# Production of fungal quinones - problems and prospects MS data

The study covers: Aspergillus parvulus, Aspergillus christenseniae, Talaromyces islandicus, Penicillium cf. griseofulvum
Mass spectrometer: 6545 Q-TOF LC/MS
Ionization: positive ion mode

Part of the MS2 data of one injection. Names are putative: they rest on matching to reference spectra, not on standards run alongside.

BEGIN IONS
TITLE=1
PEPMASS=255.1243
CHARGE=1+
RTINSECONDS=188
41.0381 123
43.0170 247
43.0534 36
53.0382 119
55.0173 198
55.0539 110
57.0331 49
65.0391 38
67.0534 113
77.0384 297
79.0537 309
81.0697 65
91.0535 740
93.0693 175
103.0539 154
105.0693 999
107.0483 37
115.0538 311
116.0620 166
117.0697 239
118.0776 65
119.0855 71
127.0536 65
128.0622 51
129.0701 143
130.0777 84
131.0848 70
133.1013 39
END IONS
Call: C13H19O5+; most likely C13H18O5 as [M+H]+. No structure assigned.
Peak formulas, by exact mass: 41.0381 C3H5+ | 43.0170 C2H3O+ | 53.0382 C4H5+ | 55.0173 C3H3O+ | 55.0539 C4H7+ | 57.0331 C3H5O+ (C10H14O4 lost) | 67.0534 C5H7+ (C8H12O5 lost) | 77.0384 C6H5+ (C7H14O5 lost) | 79.0537 C6H7+ (C7H12O5 lost) | 81.0697 C6H9+ (C7H10O5 lost) | 91.0535 C7H7+ (C6H12O5 lost) | 93.0693 C7H9+ (C6H10O5 lost) | 103.0539 C8H7+ (C5H12O5 lost) | 105.0693 C8H9+ (C5H10O5 lost) | 115.0538 C9H7+ (C4H12O5 lost) | 116.0620 C9H8+• | 117.0697 C9H9+ (C4H10O5 lost) | 119.0855 C9H11+ (C4H8O5 lost) | 127.0536 C10H7+ (C3H12O5 lost) | 129.0701 C10H9+ (C3H10O5 lost) | 131.0848 C10H11+ (C3H8O5 lost)

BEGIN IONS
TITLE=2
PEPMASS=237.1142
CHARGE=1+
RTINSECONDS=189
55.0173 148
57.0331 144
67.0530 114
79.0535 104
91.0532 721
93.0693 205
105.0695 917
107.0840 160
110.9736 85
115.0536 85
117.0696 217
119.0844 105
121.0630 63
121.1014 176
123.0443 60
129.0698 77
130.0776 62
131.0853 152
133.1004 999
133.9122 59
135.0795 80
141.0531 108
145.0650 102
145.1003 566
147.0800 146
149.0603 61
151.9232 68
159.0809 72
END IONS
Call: C13H17O4+; most likely C13H16O4 as [M+H]+. No structure assigned.
Peak formulas, by exact mass: 55.0173 C3H3O+ (C10H14O3 lost) | 57.0331 C3H5O+ (C10H12O3 lost) | 79.0535 C6H7+ (C7H10O4 lost) | 91.0532 C7H7+ (C6H10O4 lost) | 93.0693 C7H9+ (C6H8O4 lost) | 105.0695 C8H9+ (C5H8O4 lost) | 115.0536 C9H7+ (C4H10O4 lost) | 117.0696 C9H9+ (C4H8O4 lost) | 119.0844 C9H11+ (C4H6O4 lost) | 121.1014 C9H13+ (C4H4O4 lost) | 123.0443 C7H7O2+ (C6H10O2 lost) | 129.0698 C10H9+ (C3H8O4 lost) | 131.0853 C10H11+ (C3H6O4 lost) | 133.1004 C10H13+ (C3H4O4 lost) | 135.0795 C9H11O+ (C4H6O3 lost) | 145.0650 C10H9O+ (C3H8O3 lost) | 145.1003 C11H13+ (C2H4O4 lost) | 147.0800 C10H11O+ (C3H6O3 lost) | 149.0603 C9H9O2+ (C4H8O2 lost) | 159.0809 C11H11O+ (C2H6O3 lost)

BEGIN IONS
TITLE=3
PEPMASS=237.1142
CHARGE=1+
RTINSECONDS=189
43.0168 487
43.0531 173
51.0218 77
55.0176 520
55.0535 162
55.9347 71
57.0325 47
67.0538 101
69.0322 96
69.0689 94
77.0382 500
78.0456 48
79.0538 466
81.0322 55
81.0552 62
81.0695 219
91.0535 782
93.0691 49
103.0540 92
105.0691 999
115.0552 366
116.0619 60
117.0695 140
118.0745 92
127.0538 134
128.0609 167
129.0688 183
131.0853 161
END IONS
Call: C13H17O4+; most likely C13H16O4 as [M+H]+. No structure assigned.
Peak formulas, by exact mass: 43.0168 C2H3O+ (C11H14O3 lost) | 43.0531 C3H7+ (C10H10O4 lost) | 55.0176 C3H3O+ (C10H14O3 lost) | 55.0535 C4H7+ (C9H10O4 lost) | 57.0325 C3H5O+ (C10H12O3 lost) | 67.0538 C5H7+ (C8H10O4 lost) | 69.0689 C5H9+ (C8H8O4 lost) | 77.0382 C6H5+ (C7H12O4 lost) | 79.0538 C6H7+ (C7H10O4 lost) | 81.0695 C6H9+ (C7H8O4 lost) | 91.0535 C7H7+ (C6H10O4 lost) | 93.0691 C7H9+ (C6H8O4 lost) | 103.0540 C8H7+ (C5H10O4 lost) | 105.0691 C8H9+ (C5H8O4 lost) | 117.0695 C9H9+ (C4H8O4 lost) | 127.0538 C10H7+ (C3H10O4 lost) | 128.0609 C10H8+• | 129.0688 C10H9+ (C3H8O4 lost) | 131.0853 C10H11+ (C3H6O4 lost)

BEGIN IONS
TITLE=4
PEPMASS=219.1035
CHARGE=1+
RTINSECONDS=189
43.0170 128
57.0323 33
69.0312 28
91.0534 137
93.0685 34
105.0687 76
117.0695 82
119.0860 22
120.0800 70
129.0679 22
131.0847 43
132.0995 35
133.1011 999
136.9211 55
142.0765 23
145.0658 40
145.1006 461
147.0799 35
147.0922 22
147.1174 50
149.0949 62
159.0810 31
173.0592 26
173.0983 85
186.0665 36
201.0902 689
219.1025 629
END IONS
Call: Ion formula C13H15O3+; adduct and structure open.
Peak formulas, by exact mass: 43.0170 C2H3O+ (C11H12O2 lost) | 91.0534 C7H7+ (C6H8O3 lost) | 105.0687 C8H9+ (C5H6O3 lost) | 117.0695 C9H9+ (C4H6O3 lost) | 131.0847 C10H11+ (C3H4O3 lost) | 133.1011 C10H13+ (C3H2O3 lost) | 145.1006 C11H13+ (C2H2O3 lost) | 147.1174 C11H15+ (C2O3 lost) | 149.0949 C10H13O+ (C3H2O2 lost) | 201.0902 C13H13O2+ (H2O lost) | 219.1025 C13H15O3+ (precursor)

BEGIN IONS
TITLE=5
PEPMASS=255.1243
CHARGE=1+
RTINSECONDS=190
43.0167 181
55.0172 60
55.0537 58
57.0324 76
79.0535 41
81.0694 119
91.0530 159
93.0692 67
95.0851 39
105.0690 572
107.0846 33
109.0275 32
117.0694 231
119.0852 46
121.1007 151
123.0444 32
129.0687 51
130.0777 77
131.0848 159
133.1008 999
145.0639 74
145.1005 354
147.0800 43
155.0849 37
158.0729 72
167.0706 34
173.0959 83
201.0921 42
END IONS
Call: C13H19O5+; most likely C13H18O5 as [M+H]+. No structure assigned.
Peak formulas, by exact mass: 55.0172 C3H3O+ | 55.0537 C4H7+ | 57.0324 C3H5O+ (C10H14O4 lost) | 79.0535 C6H7+ (C7H12O5 lost) | 81.0694 C6H9+ (C7H10O5 lost) | 91.0530 C7H7+ (C6H12O5 lost) | 93.0692 C7H9+ (C6H10O5 lost) | 105.0690 C8H9+ (C5H10O5 lost) | 117.0694 C9H9+ (C4H10O5 lost) | 119.0852 C9H11+ (C4H8O5 lost) | 121.1007 C9H13+ (C4H6O5 lost) | 129.0687 C10H9+ (C3H10O5 lost) | 131.0848 C10H11+ (C3H8O5 lost) | 133.1008 C10H13+ (C3H6O5 lost) | 145.0639 C10H9O+ (C3H10O4 lost) | 145.1005 C11H13+ (C2H6O5 lost) | 147.0800 C10H11O+ (C3H8O4 lost) | 173.0959 C12H13O+ (CH6O4 lost)

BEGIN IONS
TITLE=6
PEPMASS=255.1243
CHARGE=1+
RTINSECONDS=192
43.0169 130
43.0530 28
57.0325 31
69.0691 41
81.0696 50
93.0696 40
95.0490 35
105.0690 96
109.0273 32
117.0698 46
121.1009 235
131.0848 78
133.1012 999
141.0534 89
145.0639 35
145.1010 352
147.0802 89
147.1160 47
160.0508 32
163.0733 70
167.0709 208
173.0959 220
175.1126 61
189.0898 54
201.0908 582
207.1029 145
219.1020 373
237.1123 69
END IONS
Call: C13H19O5+; most likely C13H18O5 as [M+H]+. No structure assigned.
Peak formulas, by exact mass: 43.0169 C2H3O+ | 69.0691 C5H9+ (C8H10O5 lost) | 81.0696 C6H9+ (C7H10O5 lost) | 93.0696 C7H9+ (C6H10O5 lost) | 105.0690 C8H9+ (C5H10O5 lost) | 117.0698 C9H9+ (C4H10O5 lost) | 121.1009 C9H13+ (C4H6O5 lost) | 131.0848 C10H11+ (C3H8O5 lost) | 133.1012 C10H13+ (C3H6O5 lost) | 141.0534 C7H9O3+ (C6H10O2 lost) | 145.1010 C11H13+ (C2H6O5 lost) | 147.0802 C10H11O+ (C3H8O4 lost) | 147.1160 C11H15+ (C2H4O5 lost) | 173.0959 C12H13O+ (CH6O4 lost) | 189.0898 C12H13O2+ (CH6O3 lost) | 201.0908 C13H13O2+ (3 H2O lost) | 219.1020 C13H15O3+ (2 H2O lost) | 237.1123 C13H17O4+ (H2O lost)

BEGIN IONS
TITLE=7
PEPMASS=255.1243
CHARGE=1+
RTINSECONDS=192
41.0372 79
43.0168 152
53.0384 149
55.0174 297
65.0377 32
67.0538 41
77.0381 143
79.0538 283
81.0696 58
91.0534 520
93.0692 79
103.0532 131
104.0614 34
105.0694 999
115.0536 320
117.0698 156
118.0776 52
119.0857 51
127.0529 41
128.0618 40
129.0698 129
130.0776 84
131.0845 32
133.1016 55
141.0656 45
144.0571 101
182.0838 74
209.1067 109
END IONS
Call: C13H19O5+; most likely C13H18O5 as [M+H]+. No structure assigned.
Peak formulas, by exact mass: 43.0168 C2H3O+ | 53.0384 C4H5+ | 55.0174 C3H3O+ | 67.0538 C5H7+ (C8H12O5 lost) | 77.0381 C6H5+ (C7H14O5 lost) | 79.0538 C6H7+ (C7H12O5 lost) | 81.0696 C6H9+ (C7H10O5 lost) | 91.0534 C7H7+ (C6H12O5 lost) | 93.0692 C7H9+ (C6H10O5 lost) | 103.0532 C8H7+ (C5H12O5 lost) | 105.0694 C8H9+ (C5H10O5 lost) | 115.0536 C9H7+ (C4H12O5 lost) | 117.0698 C9H9+ (C4H10O5 lost) | 119.0857 C9H11+ (C4H8O5 lost) | 129.0698 C10H9+ (C3H10O5 lost) | 133.1016 C10H13+ (C3H6O5 lost) | 144.0571 C10H8O+•

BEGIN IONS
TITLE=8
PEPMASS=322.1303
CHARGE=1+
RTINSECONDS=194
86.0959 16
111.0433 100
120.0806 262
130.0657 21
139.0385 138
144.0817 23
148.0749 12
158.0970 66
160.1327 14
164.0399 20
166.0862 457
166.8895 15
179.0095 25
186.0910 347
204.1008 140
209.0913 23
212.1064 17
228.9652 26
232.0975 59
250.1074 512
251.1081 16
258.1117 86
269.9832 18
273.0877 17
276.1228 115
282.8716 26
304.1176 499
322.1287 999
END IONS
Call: C16H20NO6+; most likely C16H19NO6 as [M+H]+. No structure assigned.
Peak formulas, by exact mass: 111.0433 C6H7O2+ | 120.0806 C8H10N+ | 130.0657 C9H8N+ (C7H12O6 lost) | 139.0385 C7H7O3+ (C9H13NO3 lost) | 158.0970 C11H12N+ (C5H8O6 lost) | 166.0862 C9H12NO2+ (C7H8O4 lost) | 186.0910 C12H12NO+ (C4H8O5 lost) | 204.1008 C12H14NO2+ (C4H6O4 lost) | 232.0975 C13H14NO3+ (C3H6O3 lost) | 250.1074 C13H16NO4+ (C3H4O2 lost) | 258.1117 C15H16NO3+ (CH2O2 + H2O lost) | 276.1228 C15H18NO4+ (CH2O2 lost) | 304.1176 C16H18NO5+ (H2O lost) | 322.1287 C16H20NO6+ (precursor)

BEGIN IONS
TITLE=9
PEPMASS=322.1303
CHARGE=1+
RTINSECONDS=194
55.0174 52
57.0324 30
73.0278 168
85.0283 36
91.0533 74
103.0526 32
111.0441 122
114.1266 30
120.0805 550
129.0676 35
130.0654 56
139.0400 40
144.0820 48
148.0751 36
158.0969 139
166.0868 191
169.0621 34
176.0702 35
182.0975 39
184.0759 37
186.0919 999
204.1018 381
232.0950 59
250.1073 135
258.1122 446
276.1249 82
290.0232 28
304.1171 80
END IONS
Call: C16H20NO6+; most likely C16H19NO6 as [M+H]+. No structure assigned.
Peak formulas, by exact mass: 55.0174 C3H3O+ | 73.0278 C3H5O2+ | 91.0533 C7H7+ | 111.0441 C6H7O2+ | 120.0805 C8H10N+ | 130.0654 C9H8N+ (C7H12O6 lost) | 158.0969 C11H12N+ (C5H8O6 lost) | 166.0868 C9H12NO2+ (C7H8O4 lost) | 186.0919 C12H12NO+ (C4H8O5 lost) | 204.1018 C12H14NO2+ (C4H6O4 lost) | 232.0950 C13H14NO3+ (C3H6O3 lost) | 250.1073 C13H16NO4+ (C3H4O2 lost) | 258.1122 C15H16NO3+ (CH2O2 + H2O lost) | 304.1171 C16H18NO5+ (H2O lost)

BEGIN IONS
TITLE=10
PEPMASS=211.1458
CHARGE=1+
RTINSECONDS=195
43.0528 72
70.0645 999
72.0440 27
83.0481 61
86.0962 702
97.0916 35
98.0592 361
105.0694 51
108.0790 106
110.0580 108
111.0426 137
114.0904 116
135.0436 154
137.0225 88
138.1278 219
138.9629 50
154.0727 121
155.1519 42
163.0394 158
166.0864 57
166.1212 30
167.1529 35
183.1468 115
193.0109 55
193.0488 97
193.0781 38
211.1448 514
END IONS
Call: Formula C11H18N2O2, ion [M+H]+. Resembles Cyclo(proline-leucine) (CC(C)CC1NC(=O)C2CCCN2C1=O) but not peak for peak; possibly an isomer.
Peak formulas, by exact mass: 70.0645 C4H8N+ (C7H11NO2 lost) | 72.0440 C3H6NO+ (C8H13NO lost) | 86.0962 C5H12N+ (C6H7NO2 lost) | 98.0592 C5H8NO+ (C6H11NO lost) | 114.0904 C6H12NO+ (C5H7NO lost) | 138.1278 C9H16N+ (C2H3NO2 lost) | 154.0727 C7H10N2O2+• | 167.1529 C10H19N2+ (CO2 lost) | 211.1448 C11H19N2O2+ (precursor)

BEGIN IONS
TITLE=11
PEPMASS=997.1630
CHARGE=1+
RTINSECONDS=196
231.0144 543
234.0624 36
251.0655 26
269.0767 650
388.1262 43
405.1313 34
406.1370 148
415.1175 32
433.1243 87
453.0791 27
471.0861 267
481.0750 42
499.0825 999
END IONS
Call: Not annotated.

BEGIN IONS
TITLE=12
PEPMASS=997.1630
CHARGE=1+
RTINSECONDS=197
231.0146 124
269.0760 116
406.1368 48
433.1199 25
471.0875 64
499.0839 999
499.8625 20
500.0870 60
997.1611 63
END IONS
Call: Unassigned.

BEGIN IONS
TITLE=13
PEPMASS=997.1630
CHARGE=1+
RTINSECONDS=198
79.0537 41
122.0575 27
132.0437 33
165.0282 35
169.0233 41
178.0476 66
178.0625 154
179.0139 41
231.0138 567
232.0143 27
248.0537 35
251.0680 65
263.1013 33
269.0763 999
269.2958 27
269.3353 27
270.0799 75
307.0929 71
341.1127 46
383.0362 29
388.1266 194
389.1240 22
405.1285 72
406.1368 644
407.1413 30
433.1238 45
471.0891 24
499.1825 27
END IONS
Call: No confident match or formula.

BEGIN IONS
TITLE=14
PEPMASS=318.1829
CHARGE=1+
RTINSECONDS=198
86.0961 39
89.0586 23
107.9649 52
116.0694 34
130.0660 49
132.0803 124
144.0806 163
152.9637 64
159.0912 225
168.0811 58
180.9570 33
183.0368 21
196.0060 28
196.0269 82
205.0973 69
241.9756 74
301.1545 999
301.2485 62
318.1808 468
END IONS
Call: C17H24N3O3+; most likely C17H23N3O3 as [M+H]+. No structure assigned.
Structure candidates for C17H23N3O3 [M+H]+, most likely first: tryptophylisoleucine, CCC(C)C(NC(=O)C(N)Cc1c[nH]c2ccccc12)C(=O)O (0.14) | CC(C)CC(NC(=O)C(N)Cc1c[nH]c2ccccc12)C(=O)O (0.12) | other (0.74)
Peak formulas, by exact mass: 132.0803 C9H10N+ (C8H14N2O3 lost) | 144.0806 C10H10N+ (C7H14N2O3 lost) | 159.0912 C10H11N2+ (C7H13NO3 lost) | 168.0811 C12H10N+ (C5H14N2O3 lost) | 205.0973 C11H13N2O2+ (C6H11NO lost) | 301.1545 C17H21N2O3+ (NH3 lost) | 318.1808 C17H24N3O3+ (precursor)

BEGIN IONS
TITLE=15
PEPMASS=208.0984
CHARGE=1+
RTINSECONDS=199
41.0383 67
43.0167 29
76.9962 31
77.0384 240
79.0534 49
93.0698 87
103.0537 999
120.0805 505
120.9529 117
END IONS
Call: Level 2: N-acetylphenylalanine | C11H13NO3 | [M+H]+ | CC(=O)NC(Cc1ccccc1)C(=O)O.
Peak formulas, by exact mass: 77.0384 C6H5+ phenyl | 79.0534 C6H7+ from *c1ccccc1 | 93.0698 C7H9+ from *Cc1ccccc1 | 103.0537 C8H7+ (C3H7NO3 lost) | 120.0805 C8H10N+ phenylalanine immonium

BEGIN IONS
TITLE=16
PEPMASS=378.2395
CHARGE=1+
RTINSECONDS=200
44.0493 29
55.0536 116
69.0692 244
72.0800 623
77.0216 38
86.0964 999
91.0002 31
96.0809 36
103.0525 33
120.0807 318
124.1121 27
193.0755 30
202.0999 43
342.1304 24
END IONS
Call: C20H32N3O4+; most likely C20H31N3O4 as [M+H]+. No structure assigned.
Structure candidates for C20H31N3O4 [M+H]+, most likely first: Ile-Val-Phe, CCC(C)C(N)C(=O)NC(C(=O)NC(Cc1ccccc1)C(=O)O)C(C)C (0.25) | other (0.75)
Peak formulas, by exact mass: 55.0536 C4H7+ | 69.0692 C5H9+ | 72.0800 C4H10N+ | 86.0964 C5H12N+ | 120.0807 C8H10N+

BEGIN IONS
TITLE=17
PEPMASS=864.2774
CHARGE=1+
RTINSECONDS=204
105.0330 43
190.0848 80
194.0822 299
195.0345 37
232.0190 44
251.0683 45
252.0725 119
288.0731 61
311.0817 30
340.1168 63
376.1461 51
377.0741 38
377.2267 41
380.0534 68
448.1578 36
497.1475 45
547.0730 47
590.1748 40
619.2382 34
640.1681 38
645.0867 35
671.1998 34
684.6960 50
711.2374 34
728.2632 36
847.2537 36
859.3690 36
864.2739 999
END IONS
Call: No annotation.

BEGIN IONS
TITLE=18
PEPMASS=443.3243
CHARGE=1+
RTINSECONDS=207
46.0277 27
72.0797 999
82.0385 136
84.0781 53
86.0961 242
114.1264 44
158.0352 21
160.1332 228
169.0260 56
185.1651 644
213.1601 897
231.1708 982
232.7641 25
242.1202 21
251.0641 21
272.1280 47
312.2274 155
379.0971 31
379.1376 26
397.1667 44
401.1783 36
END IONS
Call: C22H43N4O5+; most likely C22H42N4O5 as [M+H]+. No structure assigned. Likely class: Polypeptides.
Structure candidates for C22H42N4O5 [M+H]+, most likely first: CC(C)CC(NC(=O)C(NC(=O)C(CC(C)C)NC(=O)C(N)C(C)C)C(C)C)C(=O)O (0.11) | other (0.89)
Peak formulas, by exact mass: 72.0797 C4H10N+ | 86.0961 C5H12N+ | 114.1264 C7H16N+ | 160.1332 C8H18NO2+ | 185.1651 C10H21N2O+ | 213.1601 C11H21N2O2+ | 231.1708 C11H23N2O3+ | 312.2274 C16H30N3O3+ (C6H13NO2 lost)

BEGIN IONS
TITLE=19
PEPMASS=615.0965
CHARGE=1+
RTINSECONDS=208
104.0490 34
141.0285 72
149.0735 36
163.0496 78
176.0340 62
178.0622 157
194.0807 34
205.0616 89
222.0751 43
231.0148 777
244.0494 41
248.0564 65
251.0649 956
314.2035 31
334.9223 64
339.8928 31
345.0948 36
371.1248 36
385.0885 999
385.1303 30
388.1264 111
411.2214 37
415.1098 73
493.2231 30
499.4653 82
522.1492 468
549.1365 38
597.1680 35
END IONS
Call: No confident match or formula.

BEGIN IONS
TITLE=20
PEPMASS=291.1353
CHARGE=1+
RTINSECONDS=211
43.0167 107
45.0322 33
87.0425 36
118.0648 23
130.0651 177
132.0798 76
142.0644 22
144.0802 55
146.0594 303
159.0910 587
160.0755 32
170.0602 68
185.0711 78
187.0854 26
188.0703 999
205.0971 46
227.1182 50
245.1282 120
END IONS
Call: C15H19N2O4+; most likely C15H18N2O4 as [M+H]+. No structure assigned.
Structure candidates for C15H18N2O4 [M+H]+, most likely first: 3-hydroxybutyroyl tryptophan, CC(O)CC(=O)NC(Cc1c[nH]c2ccccc12)C(=O)O (in silico) (0.17) | other (0.83)
Peak formulas, by exact mass: 130.0651 C9H8N+ (C6H11NO4 lost) | 132.0798 C9H10N+ (C6H9NO4 lost) | 144.0802 C10H10N+ (C5H9NO4 lost) | 146.0594 C9H8NO+ (C6H11NO3 lost) | 159.0910 C10H11N2+ (C5H8O4 lost) | 170.0602 C11H8NO+ (C4H11NO3 lost) | 185.0711 C11H9N2O+ (C4H10O3 lost) | 188.0703 C11H10NO2+ (C4H9NO2 lost) | 205.0971 C11H13N2O2+ (C4H6O2 lost) | 227.1182 C14H15N2O+ (CH2O2 + H2O lost) | 245.1282 C14H17N2O2+ (CH2O2 lost)
